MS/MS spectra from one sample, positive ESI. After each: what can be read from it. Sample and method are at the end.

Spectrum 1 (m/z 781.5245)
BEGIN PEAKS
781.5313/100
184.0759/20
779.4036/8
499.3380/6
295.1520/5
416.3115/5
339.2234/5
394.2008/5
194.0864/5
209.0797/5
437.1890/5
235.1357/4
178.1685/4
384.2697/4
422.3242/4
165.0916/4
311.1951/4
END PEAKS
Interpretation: Unassigned. RT = 9.1 min

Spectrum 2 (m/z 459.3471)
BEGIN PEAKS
165.0908/100 [C10H13O2+]
137.0948/14
177.0909/14 [C11H13O2+]
191.1057/13 [C12H15O2+]
166.0941/11
231.1412/10
149.0969/10
201.1277/9 [C14H17O+]
205.1227/8 [C13H17O2+]
163.1149/8
164.0900/8
179.0713/7
203.1062/7 [C13H15O2+]
149.1342/7
123.1158/6 [C9H15+]
147.1162/6 [C11H15+]
203.1442/6
444.3649/6
209.0809/5 [C11H13O4+]
189.1234/5
119.0844/5
413.3391/5 [C28H45O2+ (CH2O2 lost)]
109.0980/5
179.1085/4
349.1750/4
223.1033/4
217.1560/4
107.0875/4
133.0991/4
123.0801/4
151.0718/4
171.1192/4
187.1455/4
291.0674/4
176.1525/4
217.1222/4
END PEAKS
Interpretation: Ion formula C29H47O4+; adduct and structure open. Class: Prenol lipids. RT = 11.3 min

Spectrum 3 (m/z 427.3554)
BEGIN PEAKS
165.0910/100 [C10H13O2+]
177.0913/21 [C11H13O2+]
191.1062/18 [C12H15O2+]
163.1125/16 [C11H15O+]
149.0964/15 [C10H13O+]
189.0923/11
205.1236/11
135.1151/10
175.1166/10
177.1267/10 [C12H17O+]
187.1081/9
107.0823/9
135.0799/9 [C9H11O+]
109.1001/8 [C8H13+]
206.1224/8
121.0965/8
91.0548/7 [C7H7+]
148.1225/7
166.0898/7
203.1092/7
326.2989/6
225.1709/5
204.1154/5
281.3138/5
151.0784/5
190.1019/5
173.1316/5 [C13H17+]
219.1408/5
167.0943/5
147.1083/5
131.0846/5 [C10H11+]
110.1090/4
123.1185/4
171.1119/4
293.1361/4
174.1383/4
END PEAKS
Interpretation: Ion formula C29H47O2+; adduct and structure open. Class: Prenol lipids. RT = 11.7 min.
Structure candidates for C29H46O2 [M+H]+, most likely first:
- 0.33 CC(C)=CCCC(C)=CCCC(C)CCCC1(C)CCc2c(C)c(O)c(C)c(C)c2O1
- 0.67 other

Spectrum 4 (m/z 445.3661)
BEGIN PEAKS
165.0905/100 [C10H13O2+]
428.3634/28 [C29H48O2+•]
164.0827/21 [C10H12O2+•]
205.1222/18 [C13H17O2+]
166.0949/13
177.0898/10 [C11H13O2+]
429.3701/10
191.1052/6
203.1076/6
149.0950/5 [C10H13O+]
189.0912/5 [C12H13O2+]
231.1380/5 [C15H19O2+]
219.1368/4 [C14H19O2+]
190.0975/3
END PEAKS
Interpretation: Ion formula C29H49O3+; adduct and structure open. Class: Prenol lipids. RT = 13.2 min

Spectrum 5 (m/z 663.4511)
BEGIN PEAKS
495.2650/100 [C30H40O4P+]
551.3281/53 [C34H48O4P+]
439.2035/40 [C26H32O4P+]
496.2681/29
552.3325/20
607.3917/20 [C38H56O4P+ (C4H8 lost)]
440.2065/11
663.4518/10 [C42H64O4P+ (precursor)]
608.3953/9
383.1402/9 [C22H24O4P+]
497.2741/6
553.3386/4
END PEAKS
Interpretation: Neutral formula C42H63O4P ([M+H]+); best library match Tris(2,4-di-tert-butylphenyl)phosphate, SMILES CC(C)(C)c1ccc(OP(=O)(Oc2ccc(C(C)(C)C)cc2C(C)(C)C)Oc2ccc(C(C)(C)C)cc2C(C)(C)C)c(C(C)(C)C)c1. Class: Organic phosphoric acids and derivatives. RT = 15.2 min

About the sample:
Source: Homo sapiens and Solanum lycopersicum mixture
Instrument: maXis
Study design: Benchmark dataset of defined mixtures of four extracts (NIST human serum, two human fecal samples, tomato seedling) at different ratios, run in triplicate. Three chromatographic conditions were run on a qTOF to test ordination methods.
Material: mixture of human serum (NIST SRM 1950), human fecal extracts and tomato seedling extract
Extract: 70/30 methanol/water, SPE Oasis HLB
Serum percent: 0
Project: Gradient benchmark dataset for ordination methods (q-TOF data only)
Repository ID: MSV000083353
